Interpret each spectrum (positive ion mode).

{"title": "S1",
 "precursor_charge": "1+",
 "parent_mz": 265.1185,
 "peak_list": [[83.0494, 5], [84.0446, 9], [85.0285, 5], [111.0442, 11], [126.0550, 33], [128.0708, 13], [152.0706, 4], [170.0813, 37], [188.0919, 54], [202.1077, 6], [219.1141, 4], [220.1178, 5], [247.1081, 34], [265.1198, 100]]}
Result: Fragment formulas: 247.1081 C13H15N2O3+, 188.0919 C8H14NO4+, 170.0813 C8H12NO3+. Composition C13H17N2O4+; not identified further. tR 1.2 min.

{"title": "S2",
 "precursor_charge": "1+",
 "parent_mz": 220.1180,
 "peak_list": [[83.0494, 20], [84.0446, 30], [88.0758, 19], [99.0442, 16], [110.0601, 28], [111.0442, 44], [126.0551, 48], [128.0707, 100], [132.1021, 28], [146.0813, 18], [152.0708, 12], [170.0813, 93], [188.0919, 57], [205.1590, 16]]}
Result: C9H18NO5+; most likely C9H17NO5 as [M+H]+. No structure assigned. Class: Organooxygen compounds. tR 1.3 min.

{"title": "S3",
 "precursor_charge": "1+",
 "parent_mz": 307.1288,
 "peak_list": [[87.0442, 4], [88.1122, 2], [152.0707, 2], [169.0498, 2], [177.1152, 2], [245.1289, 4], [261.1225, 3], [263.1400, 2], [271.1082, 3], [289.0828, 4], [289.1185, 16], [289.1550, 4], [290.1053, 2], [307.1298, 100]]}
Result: Composition C15H19N2O5+; not identified further. tR 1.3 min.

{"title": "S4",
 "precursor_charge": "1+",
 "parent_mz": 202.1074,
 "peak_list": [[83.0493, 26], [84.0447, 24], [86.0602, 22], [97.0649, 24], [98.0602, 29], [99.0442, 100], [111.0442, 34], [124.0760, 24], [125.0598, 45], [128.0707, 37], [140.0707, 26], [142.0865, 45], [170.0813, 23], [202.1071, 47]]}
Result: Composition C9H16NO4+; not identified further. Possibly formed in the source. tR 1.4 min.

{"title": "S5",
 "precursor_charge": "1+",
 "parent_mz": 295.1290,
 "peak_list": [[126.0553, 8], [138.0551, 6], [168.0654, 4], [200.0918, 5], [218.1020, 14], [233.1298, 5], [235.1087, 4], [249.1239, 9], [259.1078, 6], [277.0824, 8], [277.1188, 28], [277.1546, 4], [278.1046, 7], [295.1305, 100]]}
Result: Composition C14H19N2O5+; not identified further. tR 1.4 min.

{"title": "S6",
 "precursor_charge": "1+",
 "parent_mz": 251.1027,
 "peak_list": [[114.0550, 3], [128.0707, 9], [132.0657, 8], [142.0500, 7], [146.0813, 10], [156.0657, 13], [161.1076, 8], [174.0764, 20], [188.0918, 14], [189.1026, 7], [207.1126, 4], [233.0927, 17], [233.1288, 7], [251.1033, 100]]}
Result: Composition C12H15N2O4+; not identified further. tR 1.6 min.

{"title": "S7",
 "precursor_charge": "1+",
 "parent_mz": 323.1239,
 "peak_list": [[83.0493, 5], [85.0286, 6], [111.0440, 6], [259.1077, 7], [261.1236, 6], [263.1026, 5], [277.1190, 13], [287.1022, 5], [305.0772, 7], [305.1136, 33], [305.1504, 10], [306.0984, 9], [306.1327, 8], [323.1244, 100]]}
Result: Composition C15H19N2O6+; not identified further. tR 1.6 min.

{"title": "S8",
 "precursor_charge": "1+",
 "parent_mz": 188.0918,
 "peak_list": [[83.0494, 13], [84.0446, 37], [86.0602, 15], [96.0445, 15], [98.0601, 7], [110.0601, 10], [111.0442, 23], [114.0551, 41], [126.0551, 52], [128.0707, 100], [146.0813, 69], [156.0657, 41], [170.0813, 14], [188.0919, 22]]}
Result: Composition C8H14NO4+; not identified further. Class: Organooxygen compounds. tR 1.7 min.

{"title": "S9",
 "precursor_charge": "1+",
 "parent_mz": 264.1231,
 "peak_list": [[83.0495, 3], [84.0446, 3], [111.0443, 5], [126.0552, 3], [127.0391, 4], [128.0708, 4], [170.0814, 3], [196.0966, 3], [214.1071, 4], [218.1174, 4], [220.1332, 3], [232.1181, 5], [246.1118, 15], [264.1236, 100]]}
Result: Composition C14H18NO4+; not identified further. tR 1.7 min.

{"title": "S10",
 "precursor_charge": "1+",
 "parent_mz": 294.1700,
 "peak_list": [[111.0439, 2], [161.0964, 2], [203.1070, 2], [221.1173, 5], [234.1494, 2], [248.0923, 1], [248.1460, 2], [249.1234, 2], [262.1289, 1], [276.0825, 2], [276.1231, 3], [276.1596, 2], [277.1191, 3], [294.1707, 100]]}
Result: Fragments: 221.1173 C13H17O3+, 203.1070 C13H15O2+. Composition C16H24NO4+; not identified further. tR 1.7 min.

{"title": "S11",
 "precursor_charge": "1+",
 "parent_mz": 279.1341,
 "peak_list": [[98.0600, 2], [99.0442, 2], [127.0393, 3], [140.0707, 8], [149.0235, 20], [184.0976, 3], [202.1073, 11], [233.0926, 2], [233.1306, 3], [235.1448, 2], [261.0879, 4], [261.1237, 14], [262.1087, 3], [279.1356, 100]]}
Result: Composition C14H19N2O4+; not identified further. tR 1.7 min.

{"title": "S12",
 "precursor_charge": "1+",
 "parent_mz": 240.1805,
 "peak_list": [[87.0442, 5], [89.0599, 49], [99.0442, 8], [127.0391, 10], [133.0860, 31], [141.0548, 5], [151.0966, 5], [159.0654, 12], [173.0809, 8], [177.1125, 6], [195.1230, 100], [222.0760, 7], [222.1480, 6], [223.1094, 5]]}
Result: Fragment formulas: 195.1230 C8H19O5+, 177.1125 C8H17O4+, 151.0966 C6H15O4+, 99.0442 C5H7O2+, 89.0599 C4H9O2+, 87.0442 C4H7O2+. C10H26NO5+; most likely C10H22O5 as [M+NH4]+. No structure assigned. Class: Organooxygen compounds. tR 1.8 min.
Ranked candidates for C10H22O5 [M+NH4]+: 3,6,9,12-Tetraoxatetradecan-1-ol, CCOCCOCCOCCOCCO (0.43); something else (0.57)

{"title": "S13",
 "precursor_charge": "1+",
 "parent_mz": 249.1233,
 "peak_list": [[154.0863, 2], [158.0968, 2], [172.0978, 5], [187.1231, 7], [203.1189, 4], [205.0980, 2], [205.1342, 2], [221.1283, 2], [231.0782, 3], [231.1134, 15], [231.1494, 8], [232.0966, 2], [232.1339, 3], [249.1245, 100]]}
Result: Composition C13H17N2O3+; not identified further. tR 1.8 min.

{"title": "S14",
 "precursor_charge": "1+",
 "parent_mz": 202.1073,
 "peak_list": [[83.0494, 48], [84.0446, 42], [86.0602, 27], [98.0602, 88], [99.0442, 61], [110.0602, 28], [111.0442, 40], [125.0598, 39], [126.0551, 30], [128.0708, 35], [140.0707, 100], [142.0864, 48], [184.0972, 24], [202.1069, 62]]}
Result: Peaks explained: 142.0864 C7H12NO2+, 140.0707 C7H10NO2+, 99.0442 C5H7O2+, 98.0602 C5H8NO+, 84.0446 C4H6NO+, 83.0494 C5H7O+. Composition C9H16NO4+; not identified further. tR 1.8 min.

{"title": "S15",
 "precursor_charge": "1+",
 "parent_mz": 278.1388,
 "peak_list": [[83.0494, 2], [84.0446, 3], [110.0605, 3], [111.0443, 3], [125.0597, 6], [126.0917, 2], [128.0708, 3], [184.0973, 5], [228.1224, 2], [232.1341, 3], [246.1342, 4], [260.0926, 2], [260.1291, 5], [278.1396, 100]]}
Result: Composition C15H20NO4+; not identified further. tR 1.8 min.

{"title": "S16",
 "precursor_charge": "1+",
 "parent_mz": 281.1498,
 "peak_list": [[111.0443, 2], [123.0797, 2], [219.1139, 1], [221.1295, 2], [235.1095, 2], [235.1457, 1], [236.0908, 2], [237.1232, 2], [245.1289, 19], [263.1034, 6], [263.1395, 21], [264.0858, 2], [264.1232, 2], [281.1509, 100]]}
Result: Fragments: 264.1232 C14H18NO4+, 263.1395 C14H19N2O3+, 245.1289 C14H17N2O2+. Composition C14H21N2O4+; not identified further. tR 1.8 min.
Ranked candidates for C14H20N2O4 [M+H]+: NCCCC(NC(Cc1ccccc1)C(=O)O)C(=O)O (0.15); 2,5-bis(propylamino)terephthalic acid, CCCNc1cc(C(=O)O)c(NCCC)cc1C(=O)O (0.09); something else (0.76)

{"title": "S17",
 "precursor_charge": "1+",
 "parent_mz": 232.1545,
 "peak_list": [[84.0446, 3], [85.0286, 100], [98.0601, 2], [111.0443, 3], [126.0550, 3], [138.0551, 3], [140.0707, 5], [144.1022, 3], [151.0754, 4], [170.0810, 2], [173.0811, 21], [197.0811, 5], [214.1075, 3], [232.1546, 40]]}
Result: Fragment formulas: 173.0811 C8H13O4+, 85.0286 C4H5O2+. Level 3: CAR 4:0 | C11H21NO4 | [M+H]+. tR 1.8 min.

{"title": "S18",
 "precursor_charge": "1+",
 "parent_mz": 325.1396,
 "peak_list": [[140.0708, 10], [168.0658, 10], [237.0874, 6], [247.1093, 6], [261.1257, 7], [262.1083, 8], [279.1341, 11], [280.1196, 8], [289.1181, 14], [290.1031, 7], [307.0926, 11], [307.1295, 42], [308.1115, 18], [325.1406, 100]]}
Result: Composition C15H21N2O6+; not identified further. tR 2.0 min.

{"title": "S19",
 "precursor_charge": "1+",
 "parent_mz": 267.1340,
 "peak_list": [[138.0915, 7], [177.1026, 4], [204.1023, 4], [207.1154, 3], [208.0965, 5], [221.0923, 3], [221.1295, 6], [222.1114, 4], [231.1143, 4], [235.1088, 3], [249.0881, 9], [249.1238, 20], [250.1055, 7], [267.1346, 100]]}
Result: Assigned ions: 249.1238 C13H17N2O3+, 221.1295 C12H17N2O2+, 138.0915 C8H12NO+. Composition C13H19N2O4+; not identified further. tR 2.0 min.

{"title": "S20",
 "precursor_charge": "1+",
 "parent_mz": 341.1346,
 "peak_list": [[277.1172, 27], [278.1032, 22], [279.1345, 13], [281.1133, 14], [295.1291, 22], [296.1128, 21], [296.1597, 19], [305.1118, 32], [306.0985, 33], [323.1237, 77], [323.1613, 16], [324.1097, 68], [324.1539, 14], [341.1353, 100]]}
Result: Composition C15H21N2O7+; not identified further. tR 2.1 min.

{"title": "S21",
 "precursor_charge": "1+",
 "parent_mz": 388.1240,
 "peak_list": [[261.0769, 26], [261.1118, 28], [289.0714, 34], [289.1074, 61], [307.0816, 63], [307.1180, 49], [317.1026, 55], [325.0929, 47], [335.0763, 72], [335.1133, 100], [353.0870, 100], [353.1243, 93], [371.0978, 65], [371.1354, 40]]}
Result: Main product ions: 353.0870 C16H17O9+, 335.0763 C16H15O8+. C16H22NO10+; most likely C16H18O10 as [M+NH4]+. No structure assigned. tR 2.1 min.

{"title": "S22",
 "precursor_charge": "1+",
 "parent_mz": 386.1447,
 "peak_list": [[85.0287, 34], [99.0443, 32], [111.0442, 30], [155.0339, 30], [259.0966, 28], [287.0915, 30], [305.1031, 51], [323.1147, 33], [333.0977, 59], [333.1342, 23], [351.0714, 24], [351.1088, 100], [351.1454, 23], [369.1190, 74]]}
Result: Composition C17H24NO9+; not identified further. tR 2.1 min.

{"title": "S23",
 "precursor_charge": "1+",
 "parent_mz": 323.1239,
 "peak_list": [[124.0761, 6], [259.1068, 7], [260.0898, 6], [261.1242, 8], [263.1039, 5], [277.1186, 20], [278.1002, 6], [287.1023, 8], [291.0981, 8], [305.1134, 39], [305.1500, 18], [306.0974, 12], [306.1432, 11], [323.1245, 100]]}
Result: Composition C15H19N2O6+; not identified further. tR 2.2 min.

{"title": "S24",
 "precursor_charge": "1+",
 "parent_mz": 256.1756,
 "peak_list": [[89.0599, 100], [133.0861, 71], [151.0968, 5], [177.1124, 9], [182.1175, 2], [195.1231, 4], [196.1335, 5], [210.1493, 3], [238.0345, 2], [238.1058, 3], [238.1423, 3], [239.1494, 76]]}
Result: Fragment formulas: 239.1494 C10H23O6+, 133.0861 C6H13O3+, 89.0599 C4H9O2+. Best structure, with high confidence: pentaethylene glycol, OCCOCCOCCOCCOCCO (C10H22O6, [M+NH4]+). Class: Organooxygen compounds. tR 2.2 min.
Ranked candidates for C10H22O6 [M+NH4]+: pentaethylene glycol, OCCOCCOCCOCCOCCO (0.91); something else (0.09)

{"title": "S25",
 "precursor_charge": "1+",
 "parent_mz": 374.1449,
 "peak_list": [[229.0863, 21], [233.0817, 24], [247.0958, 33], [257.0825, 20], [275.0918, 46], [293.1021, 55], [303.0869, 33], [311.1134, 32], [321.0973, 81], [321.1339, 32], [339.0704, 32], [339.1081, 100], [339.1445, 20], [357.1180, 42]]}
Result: Fragments: 339.1081 C16H19O8+, 321.0973 C16H17O7+. C16H24NO9+; most likely C16H20O9 as [M+NH4]+. No structure assigned. tR 2.2 min.

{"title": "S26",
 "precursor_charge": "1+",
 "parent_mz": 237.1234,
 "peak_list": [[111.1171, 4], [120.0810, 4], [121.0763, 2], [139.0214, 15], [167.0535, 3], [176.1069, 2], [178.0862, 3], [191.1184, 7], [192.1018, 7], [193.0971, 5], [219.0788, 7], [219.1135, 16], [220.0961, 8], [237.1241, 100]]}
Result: Composition C12H17N2O3+; not identified further. tR 2.3 min.

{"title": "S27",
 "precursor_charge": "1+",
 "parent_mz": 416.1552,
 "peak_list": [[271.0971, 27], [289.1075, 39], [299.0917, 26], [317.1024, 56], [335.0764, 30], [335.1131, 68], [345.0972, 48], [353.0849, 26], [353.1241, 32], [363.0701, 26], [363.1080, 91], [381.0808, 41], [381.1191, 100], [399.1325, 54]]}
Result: C18H26NO10+; most likely C18H22O10 as [M+NH4]+. No structure assigned. tR 2.3 min.

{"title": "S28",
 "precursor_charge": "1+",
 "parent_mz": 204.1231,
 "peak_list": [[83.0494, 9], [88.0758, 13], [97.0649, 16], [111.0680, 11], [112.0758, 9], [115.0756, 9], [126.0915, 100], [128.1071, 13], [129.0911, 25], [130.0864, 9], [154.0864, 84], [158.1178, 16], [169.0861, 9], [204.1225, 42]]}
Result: Assigned ions: 158.1178 C8H16NO2+, 154.0864 C8H12NO2+, 129.0911 C7H13O2+. Composition C9H18NO4+; not identified further. tR 2.3 min.

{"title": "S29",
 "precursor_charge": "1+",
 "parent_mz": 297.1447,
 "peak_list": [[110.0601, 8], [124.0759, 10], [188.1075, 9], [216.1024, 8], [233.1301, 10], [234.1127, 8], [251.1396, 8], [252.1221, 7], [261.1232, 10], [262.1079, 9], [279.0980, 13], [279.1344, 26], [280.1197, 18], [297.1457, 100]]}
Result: Composition C14H21N2O5+; not identified further. tR 2.3 min.

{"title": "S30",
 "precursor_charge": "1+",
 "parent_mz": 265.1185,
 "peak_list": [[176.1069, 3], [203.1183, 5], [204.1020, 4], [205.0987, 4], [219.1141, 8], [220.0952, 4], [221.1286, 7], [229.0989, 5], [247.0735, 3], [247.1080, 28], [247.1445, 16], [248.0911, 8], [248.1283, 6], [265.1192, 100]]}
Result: Composition C13H17N2O4+; not identified further. tR 2.4 min.

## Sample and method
Source given for the study: Ocean Environmental Samples
Mass spectrometer: Q Exactive
Study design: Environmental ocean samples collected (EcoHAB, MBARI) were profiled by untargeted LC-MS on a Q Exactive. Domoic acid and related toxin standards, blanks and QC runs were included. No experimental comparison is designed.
Method: Q Exactive
Project: 220420 EcoHABMBARI0421 EnvMetabOrbi
